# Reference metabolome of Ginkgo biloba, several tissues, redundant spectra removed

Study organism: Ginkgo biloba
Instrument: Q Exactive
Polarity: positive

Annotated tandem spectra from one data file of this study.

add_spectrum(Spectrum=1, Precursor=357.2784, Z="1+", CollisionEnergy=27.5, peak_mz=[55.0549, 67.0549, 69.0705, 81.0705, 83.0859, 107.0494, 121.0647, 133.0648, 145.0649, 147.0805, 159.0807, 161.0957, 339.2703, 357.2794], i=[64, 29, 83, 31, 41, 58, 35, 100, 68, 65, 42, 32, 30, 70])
Composition C24H37O2+; not identified further. (p = 1.00).
Fragment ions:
- 55.0549 C4H7+
- 67.0549 C5H7+
- 69.0705 C5H9+
- 81.0705 C6H9+
- 83.0859 C6H11+
- 107.0494 C7H7O+
- 121.0647 C8H9O+
- 133.0648 C9H9O+
- 145.0649 C10H9O+
- 147.0805 C10H11O+
- 159.0807 C11H11O+
- 161.0957 C11H13O+
- 357.2794 C24H37O2+ (precursor)

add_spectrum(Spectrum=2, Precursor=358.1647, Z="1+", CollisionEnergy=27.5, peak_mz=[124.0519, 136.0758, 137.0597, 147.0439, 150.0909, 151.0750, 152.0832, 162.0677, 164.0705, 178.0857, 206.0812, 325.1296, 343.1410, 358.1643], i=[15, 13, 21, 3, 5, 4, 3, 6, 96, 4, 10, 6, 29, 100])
Composition C20H24NO5+; not identified further. (p = 1.00).
Fragment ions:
- 124.0519 C7H8O2+•
- 136.0758 C8H10NO+
- 137.0597 C8H9O2+
- 150.0909 C9H12NO+
- 151.0750 C9H11O2+
- 164.0705 C9H10NO2+
- 178.0857 C10H12NO2+
- 206.0812 C11H12NO3+
- 343.1410 C19H21NO5+•
- 358.1643 C20H24NO5+ (precursor)

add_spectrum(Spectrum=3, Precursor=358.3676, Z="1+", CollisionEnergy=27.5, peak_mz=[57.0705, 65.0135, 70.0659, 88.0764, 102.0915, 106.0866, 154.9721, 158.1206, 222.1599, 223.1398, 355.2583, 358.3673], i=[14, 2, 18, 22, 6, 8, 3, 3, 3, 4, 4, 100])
Composition C22H48NO2+; not identified further. (p = 1.00).
Fragment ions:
- 57.0705 C4H9+
- 358.3673 C22H48NO2+ (precursor)

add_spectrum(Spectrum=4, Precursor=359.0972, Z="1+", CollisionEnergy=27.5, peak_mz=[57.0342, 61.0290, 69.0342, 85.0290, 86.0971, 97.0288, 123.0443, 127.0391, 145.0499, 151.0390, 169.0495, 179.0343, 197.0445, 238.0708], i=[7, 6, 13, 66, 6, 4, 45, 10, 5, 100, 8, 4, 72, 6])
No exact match. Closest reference: Esculin, O=c1ccc2cc(OC3OC(CO)C(O)C(O)C3O)c(O)cc2o1 ([M+H]+ 341.0867), shifted by +18.0106 (+H2O). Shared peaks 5, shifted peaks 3. That gives C15H19O10+. Reads as water added: a hydrated form, or a less dehydrated ion of the same compound. The scaffold is a hypothesis.
Fragment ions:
- 57.0342 C3H5O+
- 61.0290 C2H5O2+
- 69.0342 C4H5O+
- 85.0290 C4H5O2+
- 97.0288 C5H5O2+
- 123.0443 C7H7O2+
- 127.0391 C6H7O3+
- 151.0390 C8H7O3+
- 169.0495 C8H9O4+
- 179.0343 C9H7O4+
- 197.0445 C9H9O5+

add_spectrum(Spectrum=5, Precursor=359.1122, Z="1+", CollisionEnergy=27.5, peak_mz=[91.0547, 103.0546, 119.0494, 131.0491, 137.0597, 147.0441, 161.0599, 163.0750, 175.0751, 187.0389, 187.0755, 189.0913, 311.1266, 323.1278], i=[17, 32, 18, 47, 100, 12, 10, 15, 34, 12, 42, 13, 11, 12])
Formula only (level 4): C19H18O7, [M+H]+.
Fragment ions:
- 91.0547 C7H7+
- 103.0546 C8H7+
- 119.0494 C8H7O+
- 131.0491 C9H7O+
- 137.0597 C8H9O2+
- 147.0441 C9H7O2+
- 161.0599 C10H9O2+
- 163.0750 C10H11O2+
- 175.0751 C11H11O2+
- 187.0389 C11H7O3+
- 187.0755 C12H11O2+
- 189.0913 C12H13O2+

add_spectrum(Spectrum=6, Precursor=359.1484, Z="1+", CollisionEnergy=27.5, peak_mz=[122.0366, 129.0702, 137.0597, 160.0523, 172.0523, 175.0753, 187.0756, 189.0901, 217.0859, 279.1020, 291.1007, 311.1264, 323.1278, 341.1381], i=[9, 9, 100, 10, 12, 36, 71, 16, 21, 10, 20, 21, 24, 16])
C20H22O6, [M+H]+: pinoresinol or an isomer (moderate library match). C12COC(c3ccc(O)c(OC)c3)C1COC2c1ccc(O)c(OC)c1. Class: Lignans, neolignans and related compounds > Furanoid lignans.
Fragment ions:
- 129.0702 C10H9+
- 137.0597 C8H9O2+
- 160.0523 C10H8O2+•
- 172.0523 C11H8O2+•
- 175.0753 C11H11O2+
- 187.0756 C12H11O2+
- 217.0859 C13H13O3+
- 279.1020 C18H15O3+ loss of C2H8O3
- 323.1278 C20H19O4+ loss of 2 H2O
- 341.1381 C20H21O5+ loss of H2O

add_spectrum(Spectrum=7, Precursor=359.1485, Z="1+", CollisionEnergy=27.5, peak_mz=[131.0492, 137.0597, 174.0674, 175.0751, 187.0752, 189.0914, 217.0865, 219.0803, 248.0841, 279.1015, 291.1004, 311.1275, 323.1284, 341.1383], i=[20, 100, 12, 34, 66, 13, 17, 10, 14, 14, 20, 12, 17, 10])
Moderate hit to pinoresinol, COc1cc(C2OCC3C(c4ccc(O)c(OC)c4)OCC23)ccc1O; C20H22O6 as [M+H]+. The formula is firmer than the structure. Belongs to Furanoid lignans.
Fragment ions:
- 137.0597 C8H9O2+
- 174.0674 C11H10O2+•
- 175.0751 C11H11O2+
- 187.0752 C12H11O2+
- 189.0914 C12H13O2+
- 217.0865 C13H13O3+
- 248.0841 C17H12O2+•
- 279.1015 C18H15O3+ loss of C2H8O3
- 311.1275 C19H19O4+ loss of CH4O2
- 323.1284 C20H19O4+ loss of 2 H2O
- 341.1383 C20H21O5+ loss of H2O

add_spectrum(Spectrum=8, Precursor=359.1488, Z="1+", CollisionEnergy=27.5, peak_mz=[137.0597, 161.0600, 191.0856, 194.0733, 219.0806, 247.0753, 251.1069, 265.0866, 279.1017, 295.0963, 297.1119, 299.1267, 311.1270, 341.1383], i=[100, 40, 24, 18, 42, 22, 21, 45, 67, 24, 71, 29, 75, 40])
Composition C20H23O6+; not identified further. (p = 1.00).
Fragment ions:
- 137.0597 C8H9O2+
- 161.0600 C10H9O2+
- 191.0856 C15H11+
- 194.0733 C14H10O+•
- 247.0753 C17H11O2+
- 251.1069 C17H15O2+
- 265.0866 C17H13O3+ loss of C3H10O3
- 279.1017 C18H15O3+ loss of C2H8O3
- 295.0963 C18H15O4+ loss of C2H8O2
- 297.1119 C18H17O4+ loss of C2H6O2
- 341.1383 C20H21O5+ loss of H2O

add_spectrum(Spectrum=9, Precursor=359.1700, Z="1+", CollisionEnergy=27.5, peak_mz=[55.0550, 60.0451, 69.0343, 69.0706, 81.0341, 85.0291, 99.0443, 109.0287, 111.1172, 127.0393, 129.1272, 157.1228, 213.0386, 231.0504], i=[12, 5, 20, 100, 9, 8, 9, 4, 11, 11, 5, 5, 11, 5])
Composition C17H27O8+; not identified further. (p = 0.98).
Fragment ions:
- 55.0550 C4H7+
- 69.0343 C4H5O+
- 69.0706 C5H9+
- 81.0341 C5H5O+
- 85.0291 C4H5O2+
- 99.0443 C5H7O2+
- 109.0287 C6H5O2+
- 111.1172 C8H15+
- 127.0393 C6H7O3+
- 129.1272 C8H17O+
- 157.1228 C9H17O2+
- 213.0386 C9H9O6+
- 231.0504 C9H11O7+

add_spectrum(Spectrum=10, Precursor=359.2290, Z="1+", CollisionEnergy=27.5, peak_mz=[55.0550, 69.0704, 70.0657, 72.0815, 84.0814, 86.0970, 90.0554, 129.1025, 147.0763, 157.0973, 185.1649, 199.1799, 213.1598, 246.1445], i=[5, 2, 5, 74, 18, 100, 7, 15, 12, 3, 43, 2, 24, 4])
Likely formula C16H30N4O5 ([M+H]+, ion C16H31N4O5+). Class: Polypeptides. (p = 0.98).
Fragment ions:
- 55.0550 C4H7+
- 70.0657 C4H8N+
- 72.0815 C4H10N+
- 84.0814 C5H10N+
- 86.0970 C5H12N+
- 90.0554 C3H8NO2+
- 129.1025 C6H13N2O+
- 147.0763 C5H11N2O3+
- 185.1649 C10H21N2O+
- 213.1598 C11H21N2O2+
- 246.1445 C10H20N3O4+

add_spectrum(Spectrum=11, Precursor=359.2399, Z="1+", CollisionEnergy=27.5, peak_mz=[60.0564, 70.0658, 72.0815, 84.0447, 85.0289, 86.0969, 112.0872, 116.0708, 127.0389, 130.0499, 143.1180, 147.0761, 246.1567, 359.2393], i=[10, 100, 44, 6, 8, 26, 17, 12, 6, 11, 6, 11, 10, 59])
Likely formula C15H30N6O4 ([M+H]+, ion C15H31N6O4+). Class: Polypeptides. (p = 0.94).
Fragment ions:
- 70.0658 C4H8N+
- 72.0815 C4H10N+
- 84.0447 C4H6NO+
- 85.0289 C4H5O2+
- 86.0969 C5H12N+
- 112.0872 C5H10N3+
- 116.0708 C5H10NO2+
- 127.0389 C6H7O3+
- 130.0499 C5H8NO3+
- 143.1180 C7H15N2O+
- 147.0761 C5H11N2O3+
- 246.1567 C9H20N5O3+
- 359.2393 C15H31N6O4+ (precursor)
Candidates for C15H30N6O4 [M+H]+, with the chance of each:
- Arg-Leu-Ala, CC(C)CC(NC(=O)C(N)CCCN=C(N)N)C(=O)NC(C)C(=O)O 0.16
- Arg-Ile-Ala, CCC(C)C(NC(=O)C(N)CCCN=C(N)N)C(=O)NC(C)C(=O)O 0.09
- other 0.75

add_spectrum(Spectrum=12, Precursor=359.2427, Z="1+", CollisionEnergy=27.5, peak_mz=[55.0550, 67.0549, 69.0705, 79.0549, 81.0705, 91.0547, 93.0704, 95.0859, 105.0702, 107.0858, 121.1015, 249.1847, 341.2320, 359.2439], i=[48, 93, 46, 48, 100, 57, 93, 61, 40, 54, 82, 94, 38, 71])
Composition C19H35O6+; not identified further. (p = 0.99).
Fragment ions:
- 55.0550 C4H7+
- 67.0549 C5H7+
- 69.0705 C5H9+
- 79.0549 C6H7+
- 81.0705 C6H9+
- 91.0547 C7H7+
- 93.0704 C7H9+
- 95.0859 C7H11+
- 105.0702 C8H9+
- 107.0858 C8H11+
- 121.1015 C9H13+
- 249.1847 C16H25O2+
- 341.2320 C19H33O5+ loss of H2O
- 359.2439 C19H35O6+ (precursor)
